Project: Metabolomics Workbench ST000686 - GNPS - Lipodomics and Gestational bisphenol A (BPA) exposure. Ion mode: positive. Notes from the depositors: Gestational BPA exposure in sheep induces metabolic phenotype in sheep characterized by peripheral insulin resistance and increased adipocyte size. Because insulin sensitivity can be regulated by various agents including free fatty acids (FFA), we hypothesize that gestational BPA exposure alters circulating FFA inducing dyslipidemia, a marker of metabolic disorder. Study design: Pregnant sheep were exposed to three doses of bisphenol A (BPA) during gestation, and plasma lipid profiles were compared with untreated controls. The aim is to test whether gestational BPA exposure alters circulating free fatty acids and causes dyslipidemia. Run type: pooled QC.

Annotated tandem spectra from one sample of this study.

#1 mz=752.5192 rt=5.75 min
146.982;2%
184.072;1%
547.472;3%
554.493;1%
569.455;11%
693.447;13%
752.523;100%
Likely formula C40H76NO8P ([M+Na]+, ion C40H76NNaO8P+). Confidence 0.98.
Peak formulas, by exact mass: 752.523: precursor; 693.447: C37H67NaO8P+; 146.982: C2H5NaO4P+

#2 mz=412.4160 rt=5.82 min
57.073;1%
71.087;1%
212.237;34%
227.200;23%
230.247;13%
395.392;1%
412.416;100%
Likely formula C26H53NO2 ([M+H]+, ion C26H54NO2+). Likely class: Fatty Acyls. Confidence 1.00.
Ranked candidates for C26H53NO2 [M+H]+: CCCCCCCCCCCCNCCOC(=O)CCCCCCCCCCC (in silico): 0.14; none of these: 0.86
Peak formulas, by exact mass: 412.416: precursor; 230.247: C14H32NO+; 227.200: C14H27O2+; 212.237: C14H30N+

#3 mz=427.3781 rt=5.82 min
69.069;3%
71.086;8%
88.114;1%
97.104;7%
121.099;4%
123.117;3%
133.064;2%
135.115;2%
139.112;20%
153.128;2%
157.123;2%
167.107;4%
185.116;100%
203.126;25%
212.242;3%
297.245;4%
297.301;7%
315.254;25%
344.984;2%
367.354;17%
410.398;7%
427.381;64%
Likely formula C26H50O4 ([M+H]+, ion C26H51O4+). Likely class: Fatty Acyls. Confidence 0.97.
Ranked candidates for C26H50O4 [M+H]+: Dioctyl sebacate, CCCCCCCCOC(=O)CCCCCCCCC(=O)OCCCCCCCC: 0.30; bis (2ethylhexyl) sebacate, CCCCC(CC)COC(=O)CCCCCCCCC(=O)OCC(CC)CCCC: 0.14; bis(6-methylheptyl) decanedioate, CC(C)CCCCCOC(=O)CCCCCCCCC(=O)OCCCCCC(C)C: 0.04; none of these: 0.52
Peak formulas, by exact mass: 427.381: precursor; 367.354: C24H47O2+; 315.254: C18H35O4+; 203.126: C10H19O4+; 185.116: C10H17O3+; 167.107: C10H15O2+; 139.112: C9H15O+; 71.086: C5H11+

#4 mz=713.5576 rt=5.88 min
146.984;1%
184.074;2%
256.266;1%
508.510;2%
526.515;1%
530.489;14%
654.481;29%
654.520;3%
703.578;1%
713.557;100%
Likely formula C38H79N2O6P ([M+Na]+, ion C38H79N2NaO6P+). Confidence 0.94.
Peak formulas, by exact mass: 713.557: precursor; 654.481: C35H70NNaO6P+; 508.510: C33H66NO2+

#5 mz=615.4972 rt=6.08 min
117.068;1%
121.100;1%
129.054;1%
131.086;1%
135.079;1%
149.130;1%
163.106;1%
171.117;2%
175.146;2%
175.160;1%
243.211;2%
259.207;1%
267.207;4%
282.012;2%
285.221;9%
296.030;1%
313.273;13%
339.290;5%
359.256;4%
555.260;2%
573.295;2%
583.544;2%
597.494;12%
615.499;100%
Tentative composition C39H67O5+.
Peak formulas, by exact mass: 615.499: precursor; 359.256: C23H35O3+; 339.290: C21H39O3+; 313.273: C19H37O3+; 285.221: C20H29O+; 259.207: C18H27O+; 243.211: C18H27+; 171.117: C13H15+; 135.079: C9H11O+; 131.086: C10H11+; 129.054: C6H9O3+; 121.100: C9H13+; 117.068: C9H9+

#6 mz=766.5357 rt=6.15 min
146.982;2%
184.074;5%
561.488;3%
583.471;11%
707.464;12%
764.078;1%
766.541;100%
Likely formula C41H78NO8P ([M+Na]+, ion C41H78NNaO8P+). Confidence 0.97.
Peak formulas, by exact mass: 766.541: precursor; 707.464: C38H69NaO8P+; 146.982: C2H5NaO4P+

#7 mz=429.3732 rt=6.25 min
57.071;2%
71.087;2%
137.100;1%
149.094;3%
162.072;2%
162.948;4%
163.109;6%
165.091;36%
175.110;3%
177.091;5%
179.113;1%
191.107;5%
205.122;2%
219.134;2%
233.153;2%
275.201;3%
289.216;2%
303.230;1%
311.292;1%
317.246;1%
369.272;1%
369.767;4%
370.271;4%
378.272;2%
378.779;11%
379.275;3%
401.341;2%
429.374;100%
The ion is C29H49O2+. Confidence 0.97.
Peak formulas, by exact mass: 429.374: precursor; 401.341: C27H45O2+; 289.216: C19H29O2+; 275.201: C18H27O2+; 233.153: C15H21O2+; 205.122: C13H17O2+; 191.107: C12H15O2+; 177.091: C11H13O2+; 165.091: C10H13O2+; 71.087: C5H11+; 57.071: C4H9+

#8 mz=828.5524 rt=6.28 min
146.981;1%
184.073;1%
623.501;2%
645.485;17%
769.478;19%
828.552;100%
Likely formula C46H80NO8P ([M+Na]+, ion C46H80NNaO8P+). Likely class: Glycerophospholipids. Confidence 0.92.
Peak formulas, by exact mass: 828.552: precursor; 769.478: C43H71NaO8P+; 146.981: C2H5NaO4P+

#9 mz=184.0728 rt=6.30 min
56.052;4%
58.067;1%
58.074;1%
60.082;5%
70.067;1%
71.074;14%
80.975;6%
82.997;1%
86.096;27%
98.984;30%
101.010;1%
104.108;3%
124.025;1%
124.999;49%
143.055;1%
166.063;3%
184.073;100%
The ion is C5H15NO4P+. Possibly formed in the source. Confidence 1.00.
Peak formulas, by exact mass: 184.073: precursor; 166.063: C5H13NO3P+; 124.999: C2H6O4P+; 104.108: C5H14NO+; 98.984: H4O4P+; 86.096: C5H12N+; 80.975: H2O3P+; 60.082: C3H10N+

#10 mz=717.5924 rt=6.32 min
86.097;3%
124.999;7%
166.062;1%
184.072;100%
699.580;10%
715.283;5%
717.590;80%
[M+H]+ of SM 35:1;O2, C40H81N2O6P (rule-based lipid annotation).
Peak formulas, by exact mass: 717.590: precursor; 699.580: C40H80N2O5P+; 184.072: C5H15NO4P+

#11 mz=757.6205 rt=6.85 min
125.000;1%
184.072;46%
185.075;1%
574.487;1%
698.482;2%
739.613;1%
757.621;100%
sphingomyelin; SM 38:2;O2; C43H85N2O6P; [M+H]+.
Peak formulas, by exact mass: 757.621: precursor; 184.072: C5H15NO4P+

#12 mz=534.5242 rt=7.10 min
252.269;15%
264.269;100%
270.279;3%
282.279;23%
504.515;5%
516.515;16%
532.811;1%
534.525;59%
The ion is C35H68NO2+. Confidence 1.00.
Peak formulas, by exact mass: 534.525: precursor; 516.515: C35H66NO+; 504.515: C34H66NO+; 282.279: C18H36NO+; 264.269: C18H34N+; 252.269: C17H34N+

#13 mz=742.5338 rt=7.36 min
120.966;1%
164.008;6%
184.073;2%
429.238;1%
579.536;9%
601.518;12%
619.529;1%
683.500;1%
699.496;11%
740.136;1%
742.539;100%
The ion is C39H78NNaO8P+. Likely class: Glycerophospholipids. Confidence 0.99.
Peak formulas, by exact mass: 742.539: precursor; 699.496: C37H73NaO8P+; 619.529: C37H72NaO5+; 601.518: C37H70NaO4+; 429.238: C20H39NaO6P+; 164.008: C2H8NNaO4P+

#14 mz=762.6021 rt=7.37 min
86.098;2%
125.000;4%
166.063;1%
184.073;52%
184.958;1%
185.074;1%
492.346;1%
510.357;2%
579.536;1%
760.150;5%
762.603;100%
Lipid: PC 34:0 (C42H84NO8P, [M+H]+).
Peak formulas, by exact mass: 762.603: precursor; 510.357: C25H53NO7P+; 184.073: C5H15NO4P+; 125.000: C2H6O4P+

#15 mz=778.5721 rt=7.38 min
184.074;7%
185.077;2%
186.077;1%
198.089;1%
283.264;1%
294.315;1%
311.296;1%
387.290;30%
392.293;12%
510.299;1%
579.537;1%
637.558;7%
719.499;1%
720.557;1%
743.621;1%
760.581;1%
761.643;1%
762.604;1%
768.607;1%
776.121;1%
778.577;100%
The ion is C45H81NO7P+. Likely class: Glycerophospholipids. Confidence 1.00.
Peak formulas, by exact mass: 778.577: precursor; 719.499: C42H72O7P+; 637.558: C43H73O3+; 387.290: C25H39O3+; 311.296: C20H39O2+; 184.074: C5H15NO4P+

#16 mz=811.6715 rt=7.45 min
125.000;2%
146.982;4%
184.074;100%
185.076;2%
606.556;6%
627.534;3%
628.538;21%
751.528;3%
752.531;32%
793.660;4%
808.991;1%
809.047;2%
Lipid SM 42:3;O2 (C47H91N2O6P, [M+H]+); chains and positions are not fixed. Confidence 0.96.
Peak formulas, by exact mass: 606.556: C35H77NO4P+; 184.074: C5H15NO4P+

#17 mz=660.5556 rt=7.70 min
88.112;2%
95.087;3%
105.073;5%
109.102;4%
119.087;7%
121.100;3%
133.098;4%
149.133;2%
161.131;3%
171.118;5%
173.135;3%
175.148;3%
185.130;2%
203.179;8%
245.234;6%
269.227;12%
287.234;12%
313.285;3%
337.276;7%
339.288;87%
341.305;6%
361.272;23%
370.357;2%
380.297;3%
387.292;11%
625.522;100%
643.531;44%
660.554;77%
Head-group and chain ions give diacylglycerol: DG 18:1_20:4, C41H70O5, [M+NH4]+.
Peak formulas, by exact mass: 660.554: precursor; 643.531: C41H71O5+; 625.522: C41H69O4+; 387.292: C25H39O3+; 361.272: C23H37O3+; 341.305: C21H41O3+; 339.288: C21H39O3+; 287.234: C20H31O+; 269.227: C20H29+; 203.179: C15H23+; 171.118: C13H15+; 119.087: C9H11+; 109.102: C8H13+

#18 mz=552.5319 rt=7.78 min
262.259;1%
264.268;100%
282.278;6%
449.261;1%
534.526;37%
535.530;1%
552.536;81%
Likely formula C35H69NO3 ([M+H]+, ion C35H70NO3+). Likely class: Sphingolipids. Confidence 0.96.
Peak formulas, by exact mass: 552.536: precursor; 534.526: C35H68NO2+; 282.278: C18H36NO+; 264.268: C18H34N+

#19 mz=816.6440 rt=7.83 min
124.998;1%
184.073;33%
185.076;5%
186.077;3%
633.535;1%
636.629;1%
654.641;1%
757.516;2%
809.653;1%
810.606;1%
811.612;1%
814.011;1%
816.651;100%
Likely formula C46H90NO8P ([M+H]+, ion C46H91NO8P+). Confidence 0.98.
Peak formulas, by exact mass: 816.651: precursor; 654.641: C41H84NO4+; 184.073: C5H15NO4P+

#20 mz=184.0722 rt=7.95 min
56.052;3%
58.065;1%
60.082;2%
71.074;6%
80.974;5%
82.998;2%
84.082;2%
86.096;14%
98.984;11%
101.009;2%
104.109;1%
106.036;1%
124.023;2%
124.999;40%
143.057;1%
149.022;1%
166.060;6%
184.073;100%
The ion is C5H15NO4P+. Possibly formed in the source. Confidence 1.00.
Peak formulas, by exact mass: 184.073: precursor; 124.999: C2H6O4P+; 98.984: H4O4P+; 86.096: C5H12N+; 80.974: H2O3P+; 60.082: C3H10N+

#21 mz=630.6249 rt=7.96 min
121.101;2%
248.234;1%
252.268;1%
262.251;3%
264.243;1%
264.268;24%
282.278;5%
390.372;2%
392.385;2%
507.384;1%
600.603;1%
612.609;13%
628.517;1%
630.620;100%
Likely formula C42H81NO3 ([M+H-H2O]+, ion C42H80NO2+). Likely class: Sphingolipids. Confidence 0.92.
Peak formulas, by exact mass: 630.620: precursor; 612.609: C42H78NO+; 600.603: C41H78NO+; 392.385: C26H50NO+; 390.372: C26H48NO+; 282.278: C18H36NO+; 264.268: C18H34N+; 262.251: C18H32N+; 121.101: C9H13+

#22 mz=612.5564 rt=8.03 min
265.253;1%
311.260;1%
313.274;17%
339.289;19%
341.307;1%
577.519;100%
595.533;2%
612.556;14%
Likely formula C37H70O5 ([M+NH4]+, ion C37H74NO5+). Confidence 0.98.
Peak formulas, by exact mass: 612.556: precursor; 577.519: C37H69O4+; 339.289: C21H39O3+; 313.274: C19H37O3+
